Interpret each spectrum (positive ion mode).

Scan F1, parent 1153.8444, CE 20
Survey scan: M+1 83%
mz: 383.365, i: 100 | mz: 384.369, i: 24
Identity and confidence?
No annotation. Observed at 5.1 min.

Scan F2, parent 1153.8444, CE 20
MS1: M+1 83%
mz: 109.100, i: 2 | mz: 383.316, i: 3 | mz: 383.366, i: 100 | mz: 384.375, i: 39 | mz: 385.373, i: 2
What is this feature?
No confident match or formula. Observed at 5.1 min.

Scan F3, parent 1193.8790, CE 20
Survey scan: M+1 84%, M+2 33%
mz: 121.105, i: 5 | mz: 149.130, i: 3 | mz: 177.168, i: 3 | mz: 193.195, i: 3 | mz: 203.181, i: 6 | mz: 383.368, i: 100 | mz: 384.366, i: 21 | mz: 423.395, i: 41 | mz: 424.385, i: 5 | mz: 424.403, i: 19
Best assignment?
Not annotated. Observed at 5.1 min.

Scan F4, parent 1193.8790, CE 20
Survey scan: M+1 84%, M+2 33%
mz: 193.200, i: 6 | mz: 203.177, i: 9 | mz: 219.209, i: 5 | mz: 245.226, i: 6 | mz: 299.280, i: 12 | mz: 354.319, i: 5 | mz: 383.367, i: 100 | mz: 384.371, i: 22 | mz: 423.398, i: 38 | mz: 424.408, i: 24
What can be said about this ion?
Unknown. Observed at 5.1 min.

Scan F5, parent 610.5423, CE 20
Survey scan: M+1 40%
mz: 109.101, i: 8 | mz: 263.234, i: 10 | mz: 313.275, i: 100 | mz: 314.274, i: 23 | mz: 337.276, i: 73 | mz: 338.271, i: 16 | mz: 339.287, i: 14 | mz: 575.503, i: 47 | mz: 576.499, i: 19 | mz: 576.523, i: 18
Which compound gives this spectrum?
Likely formula C37H68O5 ([M+NH4]+, ion C37H72NO5+). Likely class: Glycerolipids. (p = 0.96). Observed at 5.2 min.
Peak assignments: 576.499: C36H66NO4+ | 575.503: C37H67O4+ | 339.287: C21H39O3+ | 338.271: C20H36NO3+ | 337.276: C21H37O3+ | 313.275: C19H37O3+ | 109.101: C8H13+

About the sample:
Listed for the study as a whole: Oryza sativa, blank sample, Lactuca sativa var. capitata, Allium cepa
Acquired on: Waters Xevo G2 Q-Tof
Sample metadata: biomaterial provider: NARO Genebank; tissue: caryopsis; organism: Oryza sativa
Project: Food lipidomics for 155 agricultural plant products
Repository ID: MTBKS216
